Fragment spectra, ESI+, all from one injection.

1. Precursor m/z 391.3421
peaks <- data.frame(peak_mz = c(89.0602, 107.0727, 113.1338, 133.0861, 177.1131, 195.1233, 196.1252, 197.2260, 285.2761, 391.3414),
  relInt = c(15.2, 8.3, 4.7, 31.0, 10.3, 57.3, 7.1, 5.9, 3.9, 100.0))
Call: Likely formula C22H46O5 ([M+H]+, ion C22H47O5+). Class: Organooxygen compounds. Confidence 0.97. Elutes at 443 s.
Peaks: 113.1338 = C8H17+ | 195.1233 = C8H19O5+ | 197.2260 = C14H29+ | 285.2761 = C18H37O2+ | 391.3414 = C22H47O5+ (precursor)
Structure candidates for C22H46O5 [M+H]+, most likely first: 2-[2-[2-(2-tetradecoxyethoxy)ethoxy]ethoxy]ethanol, CCCCCCCCCCCCCCOCCOCCOCCOCCO: 0.48 | none of these: 0.52

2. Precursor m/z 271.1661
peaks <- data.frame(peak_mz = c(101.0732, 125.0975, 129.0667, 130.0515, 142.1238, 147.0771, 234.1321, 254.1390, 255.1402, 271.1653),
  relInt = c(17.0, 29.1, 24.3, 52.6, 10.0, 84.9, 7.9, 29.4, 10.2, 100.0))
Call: Composition C13H23N2O4+; not identified further. Class: Carboxylic acids and derivatives. Confidence 0.94. Elutes at 187 s.
Peaks: 125.0975 = C8H13O+ | 129.0667 = C5H9N2O2+ | 130.0515 = C5H8NO3+ | 142.1238 = C8H16NO+ | 147.0771 = C5H11N2O3+ | 254.1390 = C13H20NO4+ | 271.1653 = C13H23N2O4+ (precursor)

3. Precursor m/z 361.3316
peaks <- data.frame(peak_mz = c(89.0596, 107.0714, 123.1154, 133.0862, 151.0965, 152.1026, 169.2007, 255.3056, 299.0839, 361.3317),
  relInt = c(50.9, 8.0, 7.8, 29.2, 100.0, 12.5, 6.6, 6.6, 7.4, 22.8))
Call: Composition C21H45O4+; not identified further. Class: Organooxygen compounds. Confidence 1.00. Elutes at 464 s.
Peaks: 107.0714 = C4H11O3+ | 123.1154 = C9H15+ | 151.0965 = C6H15O4+ | 255.3056 = C18H39+ | 361.3317 = C21H45O4+ (precursor)

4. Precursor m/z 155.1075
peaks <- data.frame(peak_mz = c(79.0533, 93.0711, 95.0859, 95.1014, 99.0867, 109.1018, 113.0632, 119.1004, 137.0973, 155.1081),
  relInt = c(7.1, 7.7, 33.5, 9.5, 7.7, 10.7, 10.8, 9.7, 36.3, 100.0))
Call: Composition C9H15O2+; not identified further. Confidence 0.99. Elutes at 225 s.
Peaks: 79.0533 = C6H7+ | 93.0711 = C7H9+ | 95.0859 = C7H11+ | 109.1018 = C8H13+ | 137.0973 = C9H13O+ | 155.1081 = C9H15O2+ (precursor)
Structure candidates for C9H14O2 [M+H]+, most likely first: Octahydrocoumarin, trans-(-)-, O=C1CCC2CCCCC2O1: 0.09 | 5-pentyl-3H-furan-2-one, CCCCCC1=CCC(=O)O1: 0.06 | 4-pentyl-3H-furan-2-one, CCCCCC1=COC(=O)C1: 0.04 | none of these: 0.81

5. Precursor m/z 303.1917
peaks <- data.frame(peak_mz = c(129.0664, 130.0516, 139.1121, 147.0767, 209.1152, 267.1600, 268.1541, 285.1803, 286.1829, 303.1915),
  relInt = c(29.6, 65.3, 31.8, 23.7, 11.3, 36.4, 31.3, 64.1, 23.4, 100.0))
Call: Likely formula C14H26N2O5 ([M+H]+, ion C14H27N2O5+). Class: Carboxylic acids and derivatives. Confidence 0.94. Elutes at 189 s.
Peaks: 129.0664 = C5H9N2O2+ | 130.0516 = C5H8NO3+ | 139.1121 = C9H15O+ | 147.0767 = C5H11N2O3+ | 268.1541 = C14H22NO4+ | 285.1803 = C14H25N2O4+ | 303.1915 = C14H27N2O5+ (precursor)

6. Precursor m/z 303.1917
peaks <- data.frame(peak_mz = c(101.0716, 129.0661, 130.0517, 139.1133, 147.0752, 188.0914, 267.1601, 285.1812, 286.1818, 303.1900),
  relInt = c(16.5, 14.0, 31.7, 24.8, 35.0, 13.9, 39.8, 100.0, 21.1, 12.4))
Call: Likely formula C14H26N2O5 ([M+H]+, ion C14H27N2O5+). Class: Carboxylic acids and derivatives. Confidence 0.94. Elutes at 184 s.
Peaks: 101.0716 = C4H9N2O+ | 129.0661 = C5H9N2O2+ | 130.0517 = C5H8NO3+ | 139.1133 = C9H15O+ | 147.0752 = C5H11N2O3+ | 188.0914 = C8H14NO4+ | 285.1812 = C14H25N2O4+ | 303.1900 = C14H27N2O5+ (precursor)

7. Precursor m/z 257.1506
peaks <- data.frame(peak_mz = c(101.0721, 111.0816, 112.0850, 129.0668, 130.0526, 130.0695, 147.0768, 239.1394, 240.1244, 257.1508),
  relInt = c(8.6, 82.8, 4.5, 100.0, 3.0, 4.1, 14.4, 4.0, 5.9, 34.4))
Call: Likely formula C12H20N2O4 ([M+H]+, ion C12H21N2O4+). Class: Carboxylic acids and derivatives. Confidence 0.98. Elutes at 171 s.
Peaks: 101.0721 = C4H9N2O+ | 111.0816 = C7H11O+ | 129.0668 = C5H9N2O2+ | 147.0768 = C5H11N2O3+ | 240.1244 = C12H18NO4+ | 257.1508 = C12H21N2O4+ (precursor)
Structure candidates for C12H20N2O4 [M+H]+, most likely first: N(2)-[(2E)-3-methylhex-2-enoyl]-glutamine, CCCC(C)=CC(=O)NC(CCC(N)=O)C(=O)O: 0.30 | none of these: 0.70

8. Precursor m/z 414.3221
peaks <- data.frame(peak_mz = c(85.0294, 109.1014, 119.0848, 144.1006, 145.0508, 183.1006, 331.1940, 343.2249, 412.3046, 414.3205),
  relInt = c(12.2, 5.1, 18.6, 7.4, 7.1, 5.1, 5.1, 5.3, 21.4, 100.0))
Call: Level 3: CAR 16:1;O | C23H43NO5 | [M+H]+. Only the carbons, unsaturation and extra oxygens of the chain are known. Elutes at 310 s.
Peaks: 85.0294 = C4H5O2+ | 109.1014 = C8H13+ | 119.0848 = C9H11+ | 144.1006 = C7H14NO2+ | 145.0508 = C6H9O4+ | 183.1006 = C10H15O3+ | 414.3205 = C23H44NO5+ (precursor)

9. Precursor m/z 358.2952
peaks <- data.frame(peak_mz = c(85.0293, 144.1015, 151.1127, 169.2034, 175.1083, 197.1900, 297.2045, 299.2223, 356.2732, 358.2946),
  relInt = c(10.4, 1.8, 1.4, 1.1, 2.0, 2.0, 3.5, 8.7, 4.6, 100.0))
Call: Level 3: CAR 13:0 | C20H39NO4 | [M+H]+. Branching and the place of the chain on the backbone are not determined. Elutes at 307 s.
Peaks: 85.0293 = C4H5O2+ | 144.1015 = C7H14NO2+ | 151.1127 = C10H15O+ | 197.1900 = C13H25O+ | 299.2223 = C17H31O4+ | 358.2946 = C20H40NO4+ (precursor)

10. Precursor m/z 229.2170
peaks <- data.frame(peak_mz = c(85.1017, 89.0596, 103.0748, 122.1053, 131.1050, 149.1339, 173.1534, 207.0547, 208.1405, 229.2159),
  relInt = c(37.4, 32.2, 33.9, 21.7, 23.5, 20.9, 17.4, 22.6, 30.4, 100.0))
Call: Likely formula C14H28O2 ([M+H]+, ion C14H29O2+). Confidence 0.95. Elutes at 421 s.
Peaks: 85.1017 = C6H13+ | 103.0748 = C5H11O2+ | 131.1050 = C7H15O2+ | 149.1339 = C11H17+ | 173.1534 = C10H21O2+ | 229.2159 = C14H29O2+ (precursor)
Structure candidates for C14H28O2 [M+H]+, most likely first: Ethyl dodecanoate, CCCCCCCCCCCC(=O)OCC: 0.46 | Dodecyl acetate, CCCCCCCCCCCCOC(C)=O: 0.07 | Methyl tridecanoate, CCCCCCCCCCCCC(=O)OC: 0.05 | Myristic acid, CCCCCCCCCCCCCC(=O)O: 0.05 | none of these: 0.37

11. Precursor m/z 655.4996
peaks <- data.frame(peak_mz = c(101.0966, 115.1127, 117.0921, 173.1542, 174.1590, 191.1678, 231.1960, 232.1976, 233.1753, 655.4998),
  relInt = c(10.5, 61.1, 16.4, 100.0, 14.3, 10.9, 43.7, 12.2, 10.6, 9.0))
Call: Likely formula C34H70O11 ([M+H]+, ion C34H71O11+). Class: Organooxygen compounds. Confidence 0.95. Elutes at 411 s.
Peaks: 101.0966 = C6H13O+ | 115.1127 = C7H15O+ | 117.0921 = C6H13O2+ | 173.1542 = C10H21O2+ | 231.1960 = C13H27O3+ | 233.1753 = C12H25O4+ | 655.4998 = C34H71O11+ (precursor)
Structure candidates for C34H70O11 [M+H]+, most likely first: CCCCOC(C)COC(C)COC(C)COC(C)COC(C)COC(C)COC(C)COC(C)COC(C)COC(C)CO: 0.23 | CCCCOCC(C)OCC(C)OCC(C)OCC(C)OCC(C)OCC(C)OCC(C)OCC(C)OCC(C)OCC(C)O (in silico): 0.08 | none of these: 0.69

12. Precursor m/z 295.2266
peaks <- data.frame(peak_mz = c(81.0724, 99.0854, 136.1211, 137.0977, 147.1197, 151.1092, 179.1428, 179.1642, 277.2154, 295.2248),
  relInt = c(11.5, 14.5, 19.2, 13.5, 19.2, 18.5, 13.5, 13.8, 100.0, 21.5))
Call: Composition C18H31O3+; not identified further. Confidence 0.99. Elutes at 367 s.
Peaks: 137.0977 = C9H13O+ | 179.1428 = C12H19O+ | 277.2154 = C18H29O2+ | 295.2248 = C18H31O3+ (precursor)

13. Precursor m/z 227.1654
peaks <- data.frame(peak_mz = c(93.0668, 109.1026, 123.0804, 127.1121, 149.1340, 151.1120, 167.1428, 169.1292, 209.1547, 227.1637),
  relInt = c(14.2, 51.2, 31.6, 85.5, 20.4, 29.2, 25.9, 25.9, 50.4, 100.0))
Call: Likely formula C13H22O3 ([M+H]+, ion C13H23O3+). Confidence 0.90. Elutes at 178 s.
Peaks: 109.1026 = C8H13+ | 123.0804 = C8H11O+ | 127.1121 = C8H15O+ | 149.1340 = C11H17+ | 151.1120 = C10H15O+ | 167.1428 = C11H19O+ | 209.1547 = C13H21O2+ | 227.1637 = C13H23O3+ (precursor)

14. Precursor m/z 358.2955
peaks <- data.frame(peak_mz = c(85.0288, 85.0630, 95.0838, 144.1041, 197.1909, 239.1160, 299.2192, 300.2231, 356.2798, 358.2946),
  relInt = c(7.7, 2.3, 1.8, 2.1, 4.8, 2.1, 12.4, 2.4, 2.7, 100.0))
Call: Fragments are those of a acylcarnitine. Mass fits CAR 13:0, C20H39NO4, as [M+H]+. Elutes at 311 s.
Peaks: 85.0288 = C4H5O2+ | 85.0630 = C5H9O+ | 95.0838 = C7H11+ | 197.1909 = C13H25O+ | 299.2192 = C17H31O4+ | 358.2946 = C20H40NO4+ (precursor)

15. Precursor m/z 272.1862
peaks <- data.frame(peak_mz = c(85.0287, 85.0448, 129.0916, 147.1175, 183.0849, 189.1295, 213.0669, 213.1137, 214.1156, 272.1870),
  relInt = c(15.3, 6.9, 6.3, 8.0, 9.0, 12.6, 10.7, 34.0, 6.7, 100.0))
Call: Level 3: CAR 7:1 | C14H25NO4 | [M+H]+. Double-bond position and branching are not determined. Elutes at 178 s.
Peaks: 85.0287 = C4H5O2+ | 129.0916 = C7H13O2+ | 147.1175 = C11H15+ | 189.1295 = C13H17O+ | 213.1137 = C11H17O4+ | 272.1870 = C14H26NO4+ (precursor)

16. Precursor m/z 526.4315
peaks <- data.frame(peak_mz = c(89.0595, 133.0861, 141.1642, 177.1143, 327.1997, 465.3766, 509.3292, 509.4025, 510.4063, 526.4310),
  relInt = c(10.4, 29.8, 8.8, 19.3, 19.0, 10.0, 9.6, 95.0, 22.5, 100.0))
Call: Composition C27H60NO8+; not identified further. Class: Organooxygen compounds. Confidence 0.92. Elutes at 419 s.
Peaks: 141.1642 = C10H21+ | 327.1997 = C14H31O8+ | 465.3766 = C25H53O7+ | 509.4025 = C27H57O8+ | 526.4310 = C27H60NO8+ (precursor)

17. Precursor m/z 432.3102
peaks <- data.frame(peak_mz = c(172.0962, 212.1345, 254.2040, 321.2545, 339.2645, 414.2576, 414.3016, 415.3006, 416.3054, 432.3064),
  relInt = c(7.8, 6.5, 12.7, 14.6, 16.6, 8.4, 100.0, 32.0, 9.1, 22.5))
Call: Composition C26H42NO4+; not identified further. Confidence 0.99. Elutes at 285 s.
Peaks: 172.0962 = C8H14NO3+ | 321.2545 = C24H33+ | 339.2645 = C24H35O+ | 414.3016 = C26H40NO3+ | 432.3064 = C26H42NO4+ (precursor)

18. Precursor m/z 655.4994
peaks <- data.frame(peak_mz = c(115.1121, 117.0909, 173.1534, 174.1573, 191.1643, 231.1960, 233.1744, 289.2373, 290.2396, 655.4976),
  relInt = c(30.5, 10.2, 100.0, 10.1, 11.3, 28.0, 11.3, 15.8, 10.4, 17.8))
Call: Likely formula C34H70O11 ([M+H]+, ion C34H71O11+). Class: Organooxygen compounds. Confidence 0.92. Elutes at 414 s.
Peaks: 115.1121 = C7H15O+ | 117.0909 = C6H13O2+ | 173.1534 = C10H21O2+ | 191.1643 = C10H23O3+ | 231.1960 = C13H27O3+ | 233.1744 = C12H25O4+ | 289.2373 = C16H33O4+ | 655.4976 = C34H71O11+ (precursor)
Structure candidates for C34H70O11 [M+H]+, most likely first: CCCCOC(C)COC(C)COC(C)COC(C)COC(C)COC(C)COC(C)COC(C)COC(C)COC(C)CO: 0.23 | CCCCOCC(C)OCC(C)OCC(C)OCC(C)OCC(C)OCC(C)OCC(C)OCC(C)OCC(C)OCC(C)O (in silico): 0.08 | none of these: 0.69

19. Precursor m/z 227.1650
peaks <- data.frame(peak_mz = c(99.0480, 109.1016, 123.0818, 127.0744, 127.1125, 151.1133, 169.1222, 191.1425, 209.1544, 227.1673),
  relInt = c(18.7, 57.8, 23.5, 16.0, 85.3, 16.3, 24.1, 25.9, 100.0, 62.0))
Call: Unassigned. Elutes at 177 s.

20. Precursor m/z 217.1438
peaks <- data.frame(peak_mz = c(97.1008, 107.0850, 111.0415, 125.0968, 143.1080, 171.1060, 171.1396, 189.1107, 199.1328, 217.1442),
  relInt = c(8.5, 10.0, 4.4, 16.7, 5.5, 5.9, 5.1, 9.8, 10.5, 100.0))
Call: Composition C11H21O4+; not identified further. Confidence 0.93. Elutes at 257 s.
Peaks: 97.1008 = C7H13+ | 107.0850 = C8H11+ | 125.0968 = C8H13O+ | 143.1080 = C8H15O2+ | 171.1396 = C10H19O2+ | 189.1107 = C9H17O4+ | 199.1328 = C11H19O3+ | 217.1442 = C11H21O4+ (precursor)

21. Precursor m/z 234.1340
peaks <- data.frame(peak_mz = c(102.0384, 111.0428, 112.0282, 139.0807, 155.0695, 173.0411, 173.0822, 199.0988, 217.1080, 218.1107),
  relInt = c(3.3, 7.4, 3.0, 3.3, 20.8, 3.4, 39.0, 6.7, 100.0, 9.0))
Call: Composition C10H20NO5+; not identified further. Confidence 1.00. Elutes at 168 s.
Peaks: 111.0428 = C6H7O2+ | 155.0695 = C8H11O3+ | 173.0822 = C8H13O4+ | 199.0988 = C10H15O4+ | 217.1080 = C10H17O5+

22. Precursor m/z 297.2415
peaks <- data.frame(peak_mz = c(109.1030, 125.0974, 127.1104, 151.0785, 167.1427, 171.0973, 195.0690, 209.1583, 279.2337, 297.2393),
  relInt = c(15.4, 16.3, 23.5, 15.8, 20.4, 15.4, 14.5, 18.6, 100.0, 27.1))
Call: Composition C18H33O3+; not identified further. Confidence 0.95. Elutes at 381 s.
Peaks: 109.1030 = C8H13+ | 125.0974 = C8H13O+ | 127.1104 = C8H15O+ | 167.1427 = C11H19O+ | 279.2337 = C18H31O2+ | 297.2393 = C18H33O3+ (precursor)

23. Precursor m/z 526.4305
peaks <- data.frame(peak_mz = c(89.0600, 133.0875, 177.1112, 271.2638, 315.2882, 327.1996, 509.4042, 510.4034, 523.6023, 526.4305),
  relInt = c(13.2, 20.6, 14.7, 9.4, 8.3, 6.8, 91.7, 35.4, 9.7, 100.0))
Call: Composition C27H60NO8+; not identified further. Class: Organooxygen compounds. Confidence 0.92. Elutes at 419 s.
Peaks: 271.2638 = C17H35O2+ | 327.1996 = C14H31O8+ | 509.4042 = C27H57O8+ | 510.4034 = C26H56NO8+ | 526.4305 = C27H60NO8+ (precursor)

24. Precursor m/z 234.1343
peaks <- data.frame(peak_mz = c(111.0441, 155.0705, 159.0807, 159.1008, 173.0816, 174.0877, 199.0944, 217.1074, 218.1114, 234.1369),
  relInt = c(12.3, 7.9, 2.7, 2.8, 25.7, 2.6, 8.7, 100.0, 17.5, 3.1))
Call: Composition C10H20NO5+; not identified further. Confidence 1.00. Elutes at 167 s.
Peaks: 111.0441 = C6H7O2+ | 155.0705 = C8H11O3+ | 173.0816 = C8H13O4+ | 199.0944 = C10H15O4+ | 217.1074 = C10H17O5+

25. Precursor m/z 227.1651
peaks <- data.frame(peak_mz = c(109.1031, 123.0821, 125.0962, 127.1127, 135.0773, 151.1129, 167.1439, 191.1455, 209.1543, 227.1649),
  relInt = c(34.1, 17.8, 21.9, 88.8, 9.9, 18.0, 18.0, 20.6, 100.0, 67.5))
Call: Composition C13H23O3+; not identified further. Confidence 1.00. Elutes at 179 s.
Peaks: 109.1031 = C8H13+ | 123.0821 = C8H11O+ | 125.0962 = C8H13O+ | 127.1127 = C8H15O+ | 151.1129 = C10H15O+ | 167.1439 = C11H19O+ | 209.1543 = C13H21O2+ | 227.1649 = C13H23O3+ (precursor)

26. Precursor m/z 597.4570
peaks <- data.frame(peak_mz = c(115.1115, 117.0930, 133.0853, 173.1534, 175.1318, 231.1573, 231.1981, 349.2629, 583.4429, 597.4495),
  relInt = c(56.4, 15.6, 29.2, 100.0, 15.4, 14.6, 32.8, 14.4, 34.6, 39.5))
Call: Composition C31H65O10+; not identified further. Confidence 0.93. Elutes at 396 s.
Peaks: 115.1115 = C7H15O+ | 117.0930 = C6H13O2+ | 133.0853 = C6H13O3+ | 173.1534 = C10H21O2+ | 175.1318 = C9H19O3+ | 231.1573 = C12H23O4+ | 231.1981 = C13H27O3+ | 583.4429 = C30H63O10+
Structure candidates for C31H64O10 [M+H]+, most likely first: CCCCOCC(C)OCC(C)OCC(C)OCC(C)OCC(C)OCC(C)OCC(C)OCC(C)OCC(C)O: 0.20 | CCCCOC(C)COC(C)COC(C)COC(C)COC(C)COC(C)COC(C)COC(C)COC(C)CO: 0.19 | none of these: 0.61

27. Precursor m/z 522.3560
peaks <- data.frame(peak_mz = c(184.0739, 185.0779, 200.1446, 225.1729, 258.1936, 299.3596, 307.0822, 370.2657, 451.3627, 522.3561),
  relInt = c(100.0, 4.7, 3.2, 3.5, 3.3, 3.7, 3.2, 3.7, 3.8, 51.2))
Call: Composition C26H53NO7P+; not identified further. Class: Glycerophospholipids. Confidence 0.97. Elutes at 358 s.

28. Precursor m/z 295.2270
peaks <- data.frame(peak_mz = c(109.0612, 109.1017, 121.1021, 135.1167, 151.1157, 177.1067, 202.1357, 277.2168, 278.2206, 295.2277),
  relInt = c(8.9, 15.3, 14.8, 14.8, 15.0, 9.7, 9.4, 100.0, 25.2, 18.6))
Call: Composition C18H31O3+; not identified further. Confidence 0.99. Elutes at 368 s.
Peaks: 109.1017 = C8H13+ | 121.1021 = C9H13+ | 135.1167 = C10H15+ | 277.2168 = C18H29O2+ | 295.2277 = C18H31O3+ (precursor)

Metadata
Organism: Homo sapiens
Mass spectrometer: maXis
Clinical group: healthy
Method: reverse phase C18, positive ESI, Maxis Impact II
Time: Week 10
Material: skin swab, armpit
Data set: Lululemon clothes study
